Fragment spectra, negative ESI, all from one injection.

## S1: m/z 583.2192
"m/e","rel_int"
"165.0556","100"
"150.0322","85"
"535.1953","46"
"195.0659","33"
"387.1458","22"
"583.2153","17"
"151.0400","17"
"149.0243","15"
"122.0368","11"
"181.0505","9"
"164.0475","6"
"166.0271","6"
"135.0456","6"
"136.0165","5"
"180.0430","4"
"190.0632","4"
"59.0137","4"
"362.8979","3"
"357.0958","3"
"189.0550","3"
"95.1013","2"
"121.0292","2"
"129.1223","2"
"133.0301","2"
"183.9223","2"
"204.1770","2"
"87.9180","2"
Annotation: The ion is C31H35O11-. Likely class: Furanoid lignans. Collision energy 27.5.

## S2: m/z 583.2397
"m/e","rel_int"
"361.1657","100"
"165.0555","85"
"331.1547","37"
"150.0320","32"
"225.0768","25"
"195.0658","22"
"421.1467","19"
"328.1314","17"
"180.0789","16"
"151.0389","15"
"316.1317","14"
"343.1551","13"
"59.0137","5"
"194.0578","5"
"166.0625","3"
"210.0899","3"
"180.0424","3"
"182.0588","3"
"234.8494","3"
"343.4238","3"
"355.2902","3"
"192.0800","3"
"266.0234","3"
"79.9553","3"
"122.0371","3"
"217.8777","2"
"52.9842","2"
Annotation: C28H39O13-; most likely C26H36O11 as [M+CH3COO]-. No structure assigned. Collision energy 27.5.

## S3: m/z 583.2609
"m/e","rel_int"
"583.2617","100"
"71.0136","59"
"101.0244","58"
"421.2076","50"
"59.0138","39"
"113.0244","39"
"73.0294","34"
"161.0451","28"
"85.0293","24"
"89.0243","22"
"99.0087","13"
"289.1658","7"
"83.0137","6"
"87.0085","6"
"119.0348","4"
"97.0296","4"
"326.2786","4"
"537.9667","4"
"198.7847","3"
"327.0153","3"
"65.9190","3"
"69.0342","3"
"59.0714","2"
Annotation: The ion is C25H43O15-. Collision energy 27.5.

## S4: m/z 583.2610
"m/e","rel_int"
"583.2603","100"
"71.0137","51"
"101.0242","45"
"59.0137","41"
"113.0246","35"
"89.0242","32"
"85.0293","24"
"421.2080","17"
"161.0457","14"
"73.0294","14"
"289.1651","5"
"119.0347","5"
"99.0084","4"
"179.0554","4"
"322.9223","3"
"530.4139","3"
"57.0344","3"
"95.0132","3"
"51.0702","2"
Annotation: The ion is C25H43O15-. Collision energy 27.5.

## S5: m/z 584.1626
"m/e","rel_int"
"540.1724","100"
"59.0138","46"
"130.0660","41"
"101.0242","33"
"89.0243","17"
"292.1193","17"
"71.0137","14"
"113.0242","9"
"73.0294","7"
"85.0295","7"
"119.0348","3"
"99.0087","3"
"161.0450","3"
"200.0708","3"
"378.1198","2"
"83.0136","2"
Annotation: C25H30NO15-; most likely C25H31NO15 as [M-H]-. No structure assigned. Collision energy 27.5.
Chance of each structure for C25H31NO15 [M-H]-: 13% O=C(O)CC(=O)OCC1OC(OC2C(O)C(O)C(CO)OC2n2cc(CC(=O)O)c3ccccc32)C(O)C(O)C1O (in silico); 8% O=C(O)CC(=O)OCC1OC(OC(=O)Cc2cn(C3OC(CO)C(O)C(O)C3O)c3ccccc23)C(O)C(O)C1O (in silico); 79% not listed

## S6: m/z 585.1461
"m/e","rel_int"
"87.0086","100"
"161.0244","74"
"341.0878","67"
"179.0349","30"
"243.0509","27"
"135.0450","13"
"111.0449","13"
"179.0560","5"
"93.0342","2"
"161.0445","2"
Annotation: The ion is C25H29O16-. Collision energy 27.5.

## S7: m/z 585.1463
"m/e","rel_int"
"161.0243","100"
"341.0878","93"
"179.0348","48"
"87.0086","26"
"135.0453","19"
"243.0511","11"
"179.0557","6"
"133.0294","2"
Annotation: C25H29O16-; most likely C25H30O16 as [M-H]-. No structure assigned. Collision energy 27.5.

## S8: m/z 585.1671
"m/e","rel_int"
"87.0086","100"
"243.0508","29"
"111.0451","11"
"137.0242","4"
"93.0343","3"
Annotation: Ion formula probably C22H33O18-. Collision energy 27.5.

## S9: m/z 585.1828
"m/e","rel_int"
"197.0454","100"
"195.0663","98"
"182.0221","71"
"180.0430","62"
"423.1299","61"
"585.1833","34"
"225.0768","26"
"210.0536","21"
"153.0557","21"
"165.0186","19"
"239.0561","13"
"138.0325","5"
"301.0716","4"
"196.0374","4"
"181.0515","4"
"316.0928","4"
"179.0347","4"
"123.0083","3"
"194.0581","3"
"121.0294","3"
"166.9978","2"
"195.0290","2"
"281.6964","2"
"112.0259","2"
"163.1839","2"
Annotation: C26H33O15-; most likely C26H34O15 as [M-H]-. No structure assigned. Collision energy 27.5.
Chance of each structure for C26H34O15 [M-H]-: 15% COc1cc(C(=O)OCC2OC(OC(CO)C(O)c3cc(OC)c(O)c(OC)c3)C(O)C(O)C2O)cc(OC)c1O; 3% COc1cc(C(=O)O)cc(OC)c1OC(CO)C(O)c1cc(OC)c(OC2OC(CO)C(O)C(O)C2O)c(OC)c1 (in silico); 82% not listed

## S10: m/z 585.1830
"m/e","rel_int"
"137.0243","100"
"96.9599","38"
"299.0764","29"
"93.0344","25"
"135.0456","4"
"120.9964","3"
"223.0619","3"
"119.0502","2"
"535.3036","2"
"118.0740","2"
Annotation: The ion is C26H33O15-. Collision energy 27.5.

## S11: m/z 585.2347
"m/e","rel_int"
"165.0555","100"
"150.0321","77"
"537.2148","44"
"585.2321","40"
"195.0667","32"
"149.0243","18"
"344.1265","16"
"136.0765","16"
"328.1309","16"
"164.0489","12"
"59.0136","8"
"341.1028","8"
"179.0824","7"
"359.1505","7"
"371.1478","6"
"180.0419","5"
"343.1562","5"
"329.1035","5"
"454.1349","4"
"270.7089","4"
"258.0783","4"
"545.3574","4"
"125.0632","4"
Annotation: C31H37O11-; most likely C31H38O11 as [M-H]-. No structure assigned. Collision energy 27.5.
Chance of each structure for C31H38O11 [M-H]-: 28% COc1cc(C(O)C(CO)Oc2c(OC)cc(C3Oc4c(OC)cc(CCCO)cc4C3CO)cc2OC)ccc1O; 72% not listed

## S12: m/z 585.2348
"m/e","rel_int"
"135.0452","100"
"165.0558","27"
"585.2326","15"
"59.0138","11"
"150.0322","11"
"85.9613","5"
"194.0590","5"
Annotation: Ion formula probably C31H37O11-. Collision energy 27.5.

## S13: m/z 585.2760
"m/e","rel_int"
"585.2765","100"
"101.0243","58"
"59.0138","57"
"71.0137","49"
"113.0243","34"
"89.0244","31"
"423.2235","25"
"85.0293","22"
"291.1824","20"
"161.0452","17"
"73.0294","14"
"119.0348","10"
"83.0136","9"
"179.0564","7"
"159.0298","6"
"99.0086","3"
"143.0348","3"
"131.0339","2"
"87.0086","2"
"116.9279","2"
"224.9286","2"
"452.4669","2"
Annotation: The ion is C25H45O15-. Likely class: Fatty Acyls. Collision energy 27.5.

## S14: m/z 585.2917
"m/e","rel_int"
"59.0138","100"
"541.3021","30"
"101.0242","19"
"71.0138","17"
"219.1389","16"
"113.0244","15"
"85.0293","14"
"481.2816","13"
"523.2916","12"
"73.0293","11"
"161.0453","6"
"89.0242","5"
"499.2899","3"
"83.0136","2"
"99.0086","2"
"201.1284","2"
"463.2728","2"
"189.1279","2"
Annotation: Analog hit: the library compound | C=C1C(OC2OC(CO)C(O)C(O)C2O)CC2C(C)(C)C(O)CCC2(C)C1CCC(C)=CCOC(=O)CC(=O)O | [M-H]- | delta +15.9949 | +O. So [M-H]- of C29H46O12. Reads as an extra oxygen (hydroxylated or oxidized form). The scaffold is a hypothesis. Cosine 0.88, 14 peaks. Collision energy 27.5.

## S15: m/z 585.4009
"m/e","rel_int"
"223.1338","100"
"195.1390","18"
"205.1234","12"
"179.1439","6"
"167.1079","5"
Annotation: Ion formula probably C32H57O9-. Collision energy 27.5.

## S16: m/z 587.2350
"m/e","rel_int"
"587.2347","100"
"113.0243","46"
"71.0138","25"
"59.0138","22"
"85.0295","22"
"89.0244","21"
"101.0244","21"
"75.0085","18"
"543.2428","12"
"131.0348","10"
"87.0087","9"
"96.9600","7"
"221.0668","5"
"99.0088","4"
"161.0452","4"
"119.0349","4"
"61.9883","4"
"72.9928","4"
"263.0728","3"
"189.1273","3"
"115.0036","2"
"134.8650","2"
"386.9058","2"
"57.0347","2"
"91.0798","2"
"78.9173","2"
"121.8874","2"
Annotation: C27H39O14-; most likely C27H40O14 as [M-H]-. No structure assigned. Collision energy 27.5.

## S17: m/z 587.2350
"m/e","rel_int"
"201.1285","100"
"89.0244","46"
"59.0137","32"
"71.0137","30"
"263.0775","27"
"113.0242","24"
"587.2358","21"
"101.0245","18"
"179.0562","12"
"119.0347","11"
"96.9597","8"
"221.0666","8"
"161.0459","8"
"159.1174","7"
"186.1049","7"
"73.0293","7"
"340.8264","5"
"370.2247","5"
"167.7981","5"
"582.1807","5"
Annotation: The ion is C27H39O14-. Collision energy 27.5.

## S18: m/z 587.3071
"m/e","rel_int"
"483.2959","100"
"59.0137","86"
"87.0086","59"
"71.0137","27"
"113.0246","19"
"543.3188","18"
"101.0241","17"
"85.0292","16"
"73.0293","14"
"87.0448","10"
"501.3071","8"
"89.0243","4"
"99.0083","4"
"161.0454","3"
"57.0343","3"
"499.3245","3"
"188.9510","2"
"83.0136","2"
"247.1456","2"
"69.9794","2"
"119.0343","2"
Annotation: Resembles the [M-H]- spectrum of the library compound (C=C1C(OC2OC(CO)C(O)C(O)C2O)CC2C(C)(C)C(O)CCC2(C)C1CCC(C)=CCOC(=O)CC(=O)O, m/z 569.2967); the precursor differs by +H2O. Ion formula C29H47O12-. Likely change: water added: a hydrated form, or a less dehydrated ion of the same compound. The formula is firmer than the structure. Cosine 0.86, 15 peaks. Collision energy 27.5.

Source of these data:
Study organism: Selaginella moellendorffii
Mass spectrometer: Q Exactive
Title: Reference metabolome of Selaginella moellendorffii, several tissues, redundant spectra removed
